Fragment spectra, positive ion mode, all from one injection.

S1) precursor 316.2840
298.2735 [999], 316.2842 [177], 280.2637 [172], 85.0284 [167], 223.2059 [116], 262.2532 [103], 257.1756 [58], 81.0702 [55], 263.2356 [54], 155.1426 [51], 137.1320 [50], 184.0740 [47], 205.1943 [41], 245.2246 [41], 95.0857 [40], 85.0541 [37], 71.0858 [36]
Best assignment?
Likely formula C18H37NO3 ([M+H]+, ion C18H38NO3+). RT 784 s.
Peak assignments: 81.0702 C6H9+; 85.0284 C4H5O2+; 137.1320 C10H17+; 155.1426 C10H19O+; 205.1943 C15H25+; 223.2059 C15H27O+ loss of C3H11NO2; 262.2532 C18H32N+ loss of 3 H2O; 280.2637 C18H34NO+ loss of 2 H2O; 298.2735 C18H36NO2+ loss of H2O; 316.2842 C18H38NO3+ (precursor)

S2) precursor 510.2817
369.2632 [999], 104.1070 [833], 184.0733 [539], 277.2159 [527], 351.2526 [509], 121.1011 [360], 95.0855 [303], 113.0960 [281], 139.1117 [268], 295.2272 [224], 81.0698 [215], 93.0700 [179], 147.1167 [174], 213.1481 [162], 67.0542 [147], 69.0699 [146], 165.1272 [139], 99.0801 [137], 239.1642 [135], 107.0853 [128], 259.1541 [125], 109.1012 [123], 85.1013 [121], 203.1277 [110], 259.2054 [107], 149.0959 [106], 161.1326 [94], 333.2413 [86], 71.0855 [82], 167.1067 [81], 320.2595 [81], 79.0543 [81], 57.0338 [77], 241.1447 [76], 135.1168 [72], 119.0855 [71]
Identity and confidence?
The ion is C23H45NO9P+. Class: Glycerophospholipids. This ion alone may not settle the call. RT 792 s.
Peak assignments: 57.0338 C3H5O+; 67.0542 C5H7+; 69.0699 C5H9+; 71.0855 C5H11+; 79.0543 C6H7+; 81.0698 C6H9+; 85.1013 C6H13+; 93.0700 C7H9+; 95.0855 C7H11+; 99.0801 C6H11O+; 104.1070 C5H14NO+; 107.0853 C8H11+; 109.1012 C8H13+; 113.0960 C7H13O+; 119.0855 C9H11+; 121.1011 C9H13+; 135.1168 C10H15+; 139.1117 C9H15O+; 147.1167 C11H15+; 149.0959 C10H13O+; 161.1326 C12H17+; 165.1272 C11H17O+; 167.1067 C10H15O2+; 184.0733 C5H15NO4P+; 203.1277 C10H19O4+; 213.1481 C12H21O3+; 239.1642 C14H23O3+; 259.1541 C13H23O5+; 259.2054 C18H27O+; 277.2159 C18H29O2+; 295.2272 C18H31O3+; 320.2595 C20H34NO2+; 333.2413 C21H33O3+; 351.2526 C21H35O4+; 369.2632 C21H37O5+

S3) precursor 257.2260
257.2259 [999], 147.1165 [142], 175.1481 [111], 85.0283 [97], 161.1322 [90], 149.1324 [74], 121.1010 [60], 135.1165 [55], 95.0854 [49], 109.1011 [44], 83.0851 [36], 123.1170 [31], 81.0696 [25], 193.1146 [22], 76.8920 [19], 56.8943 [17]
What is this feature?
The ion is C19H29+. RT 792 s.
Peak assignments: 81.0696 C6H9+; 83.0851 C6H11+; 95.0854 C7H11+; 109.1011 C8H13+; 121.1010 C9H13+; 123.1170 C9H15+; 135.1165 C10H15+; 147.1165 C11H15+; 149.1324 C11H17+; 161.1322 C12H17+ loss of C7H12; 175.1481 C13H19+ loss of C6H10; 257.2259 C19H29+ (precursor)
Chance of each structure: 0.14 Androstane-3,17-diol, CC12CCC3C(CCC4CC(O)CCC43C)C1CCC2O as [M+H-2H2O]+; 0.09 CC12CCCC1C1CC=C3CC(O)CCC3(C)C1CC2 as [M+H-H2O]+; 0.09 CC12CCCC=C1CCC1C2CCC2(C)C(O)CCC12 as [M+H-H2O]+; 0.68 none of these

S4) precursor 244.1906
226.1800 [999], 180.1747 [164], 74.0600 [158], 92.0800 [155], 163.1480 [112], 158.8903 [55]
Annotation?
Likely formula C13H25NO3 ([M+H]+, ion C13H26NO3+). RT 780 s.
Peak assignments: 74.0600 C3H8NO+; 163.1480 C12H19+ loss of CH7NO3; 180.1747 C12H22N+ loss of CH2O2 + H2O; 226.1800 C13H24NO2+ loss of H2O

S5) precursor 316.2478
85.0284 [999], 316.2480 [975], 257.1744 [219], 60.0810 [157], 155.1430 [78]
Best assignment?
[M+H]+ of CAR 10:0, C17H33NO4; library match, given at the level the spectrum supports. (acylcarnitine). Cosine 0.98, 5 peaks. RT 792 s.
Peak assignments: 60.0810 C3H10N+; 85.0284 C4H5O2+; 155.1430 C10H19O+; 257.1744 C14H25O4+ loss of C3H9N; 316.2480 C17H34NO4+ (precursor)

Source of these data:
Source: Homo sapiens
Preparation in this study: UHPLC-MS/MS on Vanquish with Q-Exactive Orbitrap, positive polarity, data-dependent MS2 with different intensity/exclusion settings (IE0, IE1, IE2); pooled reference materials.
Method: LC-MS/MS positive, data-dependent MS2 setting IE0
Material: plasma
Title: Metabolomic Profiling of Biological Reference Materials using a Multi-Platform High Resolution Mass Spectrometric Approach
